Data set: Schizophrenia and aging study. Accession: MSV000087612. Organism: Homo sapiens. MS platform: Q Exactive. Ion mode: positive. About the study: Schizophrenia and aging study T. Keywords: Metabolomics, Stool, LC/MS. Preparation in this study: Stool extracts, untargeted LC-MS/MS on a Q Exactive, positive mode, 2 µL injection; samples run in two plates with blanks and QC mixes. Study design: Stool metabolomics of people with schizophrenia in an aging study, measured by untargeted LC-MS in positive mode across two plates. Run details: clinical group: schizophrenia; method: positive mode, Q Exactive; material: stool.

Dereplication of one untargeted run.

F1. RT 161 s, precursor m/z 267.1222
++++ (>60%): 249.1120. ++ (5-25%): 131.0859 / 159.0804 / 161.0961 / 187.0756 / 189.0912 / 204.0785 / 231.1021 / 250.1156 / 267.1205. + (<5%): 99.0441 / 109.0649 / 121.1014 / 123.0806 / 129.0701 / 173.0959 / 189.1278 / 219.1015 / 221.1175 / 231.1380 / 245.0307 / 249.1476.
Likely formula C14H18O5 ([M+H]+, ion C14H19O5+). Estimated probability 0.93.
Peaks: 267.1205 C14H19O5+ precursor; 249.1120 C14H17O4+; 231.1021 C14H15O3+; 189.0912 C12H13O2+; 187.0756 C12H11O2+; 161.0961 C11H13O+; 159.0804 C11H11O+; 131.0859 C10H11+; 129.0701 C10H9+; 99.0441 C5H7O2+

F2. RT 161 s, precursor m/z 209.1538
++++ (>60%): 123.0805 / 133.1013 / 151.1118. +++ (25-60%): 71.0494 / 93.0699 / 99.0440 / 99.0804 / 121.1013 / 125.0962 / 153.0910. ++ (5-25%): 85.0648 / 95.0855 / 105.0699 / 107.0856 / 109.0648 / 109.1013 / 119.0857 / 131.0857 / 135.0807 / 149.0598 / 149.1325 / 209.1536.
The ion is C13H21O2+. Estimated probability 1.00.
Peaks: 209.1536 C13H21O2+ precursor; 153.0910 C9H13O2+; 151.1118 C10H15O+; 149.1325 C11H17+; 135.0807 C9H11O+; 133.1013 C10H13+; 131.0857 C10H11+; 125.0962 C8H13O+; 123.0805 C8H11O+; 121.1013 C9H13+; 119.0857 C9H11+; 109.1013 C8H13+; 109.0648 C7H9O+; 107.0856 C8H11+; 105.0699 C8H9+; 99.0804 C6H11O+; 99.0440 C5H7O2+; 95.0855 C7H11+; 93.0699 C7H9+; 85.0648 C5H9O+; 71.0494 C4H7O+

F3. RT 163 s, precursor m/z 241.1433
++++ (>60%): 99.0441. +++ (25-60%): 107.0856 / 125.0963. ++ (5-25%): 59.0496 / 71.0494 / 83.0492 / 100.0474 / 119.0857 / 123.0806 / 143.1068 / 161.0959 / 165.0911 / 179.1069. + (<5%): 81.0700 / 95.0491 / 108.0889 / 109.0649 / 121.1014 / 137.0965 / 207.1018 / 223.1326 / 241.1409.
Likely formula C13H20O4 ([M+H]+, ion C13H21O4+). Estimated probability 0.86.
Candidates for C13H20O4 [M+H]+, with the chance of each: 6,6-dimethylundecane-2,5,7,10-tetrone, CC(=O)CCC(=O)C(C)(C)C(=O)CCC(C)=O (in silico) (0.13); tridecane-2,5,9,12-tetrone, CC(=O)CCC(=O)CCCC(=O)CCC(C)=O (0.08); CC12CCC3(OO1)C(C)(C)CCC(=O)C3(C)O2 (0.03); something else (0.76)
Peaks: 241.1409 C13H21O4+ precursor; 179.1069 C11H15O2+; 165.0911 C10H13O2+; 161.0959 C11H13O+; 143.1068 C8H15O2+; 125.0963 C8H13O+; 123.0806 C8H11O+; 121.1014 C9H13+; 119.0857 C9H11+; 107.0856 C8H11+; 99.0441 C5H7O2+; 83.0492 C5H7O+; 71.0494 C4H7O+; 59.0496 C3H7O+

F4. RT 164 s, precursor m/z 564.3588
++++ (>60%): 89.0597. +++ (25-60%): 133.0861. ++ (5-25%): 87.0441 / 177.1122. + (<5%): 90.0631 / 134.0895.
Level 3: C24H50O13 | [M+NH4]+ | dodecaethylene glycol or isomer | OCCOCCOCCOCCOCCOCCOCCOCCOCCOCCOCCOCCO.
Peaks: 177.1122 C8H17O4+; 133.0861 C6H13O3+; 89.0597 C4H9O2+; 87.0441 C4H7O2+

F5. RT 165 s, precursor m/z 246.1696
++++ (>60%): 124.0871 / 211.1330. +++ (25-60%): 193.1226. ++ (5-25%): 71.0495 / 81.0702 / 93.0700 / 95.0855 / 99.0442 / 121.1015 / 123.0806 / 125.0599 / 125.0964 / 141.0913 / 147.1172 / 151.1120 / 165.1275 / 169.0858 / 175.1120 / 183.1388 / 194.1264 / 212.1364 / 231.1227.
Likely formula C12H20O4 ([M+NH4]+, ion C12H24NO4+). Estimated probability 0.99.
Peaks: 211.1330 C12H19O3+; 193.1226 C12H17O2+; 183.1388 C11H19O2+; 175.1120 C12H15O+; 169.0858 C9H13O3+; 165.1275 C11H17O+; 151.1120 C10H15O+; 147.1172 C11H15+; 141.0913 C8H13O2+; 125.0964 C8H13O+; 125.0599 C7H9O2+; 123.0806 C8H11O+; 121.1015 C9H13+; 99.0442 C5H7O2+; 95.0855 C7H11+; 93.0700 C7H9+; 81.0702 C6H9+; 71.0495 C4H7O+

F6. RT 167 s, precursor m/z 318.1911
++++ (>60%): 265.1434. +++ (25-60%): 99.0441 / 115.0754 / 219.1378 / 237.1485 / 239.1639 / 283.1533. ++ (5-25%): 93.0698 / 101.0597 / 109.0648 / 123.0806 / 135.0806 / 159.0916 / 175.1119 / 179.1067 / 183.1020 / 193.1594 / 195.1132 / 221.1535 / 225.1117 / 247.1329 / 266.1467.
Likely formula C15H24O6 ([M+NH4]+, ion C15H28NO6+). Estimated probability 0.97.
Peaks: 283.1533 C15H23O5+; 265.1434 C15H21O4+; 247.1329 C15H19O3+; 239.1639 C14H23O3+; 237.1485 C14H21O3+; 225.1117 C12H17O4+; 221.1535 C14H21O2+; 219.1378 C14H19O2+; 193.1594 C13H21O+; 183.1020 C10H15O3+; 175.1119 C12H15O+; 135.0806 C9H11O+; 123.0806 C8H11O+; 115.0754 C6H11O2+; 109.0648 C7H9O+; 101.0597 C5H9O2+; 99.0441 C5H7O2+; 93.0698 C7H9+

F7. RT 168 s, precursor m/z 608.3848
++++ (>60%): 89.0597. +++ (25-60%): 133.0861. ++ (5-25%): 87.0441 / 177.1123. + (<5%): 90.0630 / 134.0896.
Formula C26H54O14, ion [M+NH4]+. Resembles HO-PEG13-OH (OCCOCCOCCOCCOCCOCCOCCOCCOCCOCCOCCOCCOCCO) but not peak for peak; possibly an isomer.
Peaks: 177.1123 C8H17O4+; 133.0861 C6H13O3+; 89.0597 C4H9O2+; 87.0441 C4H7O2+

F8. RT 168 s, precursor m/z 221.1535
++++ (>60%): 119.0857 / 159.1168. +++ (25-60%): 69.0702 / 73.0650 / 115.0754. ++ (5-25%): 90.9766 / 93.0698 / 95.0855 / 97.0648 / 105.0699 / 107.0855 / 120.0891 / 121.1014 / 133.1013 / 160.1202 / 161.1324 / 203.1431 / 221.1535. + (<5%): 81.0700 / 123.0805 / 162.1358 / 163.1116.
The ion is C14H21O2+. Estimated probability 1.00.
Peaks: 221.1535 C14H21O2+ precursor; 203.1431 C14H19O+; 161.1324 C12H17+; 159.1168 C12H15+; 133.1013 C10H13+; 123.0805 C8H11O+; 121.1014 C9H13+; 119.0857 C9H11+; 115.0754 C6H11O2+; 107.0855 C8H11+; 105.0699 C8H9+; 97.0648 C6H9O+; 95.0855 C7H11+; 93.0698 C7H9+; 73.0650 C4H9O+; 69.0702 C5H9+
